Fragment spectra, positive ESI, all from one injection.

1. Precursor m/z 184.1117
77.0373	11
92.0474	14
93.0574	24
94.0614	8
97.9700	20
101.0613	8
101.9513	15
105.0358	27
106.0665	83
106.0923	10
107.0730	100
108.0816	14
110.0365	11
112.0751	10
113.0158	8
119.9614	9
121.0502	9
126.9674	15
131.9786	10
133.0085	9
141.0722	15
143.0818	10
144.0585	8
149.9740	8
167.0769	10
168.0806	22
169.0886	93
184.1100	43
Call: Ion C13H14N+, likely [M+H]+ of C13H13N; structure open. Elutes at 6.5 min.
Structure candidates, most likely first: 3-Methyl-N-phenylaniline, Cc1cccc(Nc2ccccc2)c1 as [M+H]+: 0.43 | 4-methyl-N-phenylaniline, Cc1ccc(Nc2ccccc2)cc1 as [M+H]+: 0.20 | 3,5-dimethyl-1-phenylpyridin-1-ium, Cc1cc(C)c[n+](-c2ccccc2)c1 as [M]+: 0.05 | none of these: 0.32
Peak assignments: 168.0806: C12H10N+ | 108.0816: C7H10N+ | 106.0665: C7H8N+ | 77.0373: C6H5+

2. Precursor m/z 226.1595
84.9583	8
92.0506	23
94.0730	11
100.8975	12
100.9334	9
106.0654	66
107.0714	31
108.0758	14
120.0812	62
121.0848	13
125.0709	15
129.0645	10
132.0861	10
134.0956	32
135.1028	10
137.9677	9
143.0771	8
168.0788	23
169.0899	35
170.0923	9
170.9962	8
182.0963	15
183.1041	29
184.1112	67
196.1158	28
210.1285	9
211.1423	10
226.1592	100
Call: Ion formula C16H20N+; adduct and structure open. Elutes at 7.5 min.
Peak assignments: 226.1592: precursor | 210.1285: C15H16N+ | 184.1112: C13H14N+ | 182.0963: C13H12N+ | 134.0956: C9H12N+ | 120.0812: C8H10N+ | 106.0654: C7H8N+ | 92.0506: C6H6N+

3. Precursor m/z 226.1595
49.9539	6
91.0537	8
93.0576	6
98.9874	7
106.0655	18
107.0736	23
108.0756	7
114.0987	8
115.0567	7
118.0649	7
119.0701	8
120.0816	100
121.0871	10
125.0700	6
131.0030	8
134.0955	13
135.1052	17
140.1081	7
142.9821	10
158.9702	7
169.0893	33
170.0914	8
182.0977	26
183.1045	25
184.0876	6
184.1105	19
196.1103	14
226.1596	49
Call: Ion formula C16H20N+; adduct and structure open. Elutes at 7.5 min.
Peak assignments: 226.1596: precursor | 196.1103: C14H14N+ | 184.1105: C13H14N+ | 182.0977: C13H12N+ | 134.0955: C9H12N+ | 120.0816: C8H10N+ | 118.0649: C8H8N+ | 106.0655: C7H8N+ | 91.0537: C7H7+

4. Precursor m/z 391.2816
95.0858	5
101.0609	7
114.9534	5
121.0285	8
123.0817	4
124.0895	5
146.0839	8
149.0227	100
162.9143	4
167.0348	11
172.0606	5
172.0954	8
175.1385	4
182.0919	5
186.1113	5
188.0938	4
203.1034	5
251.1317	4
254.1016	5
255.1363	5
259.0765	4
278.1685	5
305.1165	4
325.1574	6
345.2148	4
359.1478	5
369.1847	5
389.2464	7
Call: Ion C24H39O4+, likely [M+H]+ of C24H38O4; structure open. Likely class: Benzene and substituted derivatives. Elutes at 9.5 min.
Peak assignments: 167.0348: C8H7O4+ | 149.0227: C8H5O3+ | 123.0817: C8H11O+ | 121.0285: C7H5O2+ | 101.0609: C5H9O2+ | 95.0858: C7H11+

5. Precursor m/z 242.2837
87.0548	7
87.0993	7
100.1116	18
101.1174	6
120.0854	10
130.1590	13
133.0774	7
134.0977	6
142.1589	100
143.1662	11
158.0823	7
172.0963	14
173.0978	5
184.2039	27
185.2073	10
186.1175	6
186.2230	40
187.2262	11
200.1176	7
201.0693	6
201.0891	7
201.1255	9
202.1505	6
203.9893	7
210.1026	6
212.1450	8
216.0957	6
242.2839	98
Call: Ion formula C16H36N+; adduct and structure open. Likely class: Organonitrogen compounds. Elutes at 10.9 min.
Peak assignments: 242.2839: precursor | 186.2230: C12H28N+ | 142.1589: C9H20N+ | 130.1590: C8H20N+ | 100.1116: C6H14N+

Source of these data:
MS platform: maXis
Sample: method: C18 reversed phase, positive mode, LC-MS/MS, maXis Impact; run type: blank
Data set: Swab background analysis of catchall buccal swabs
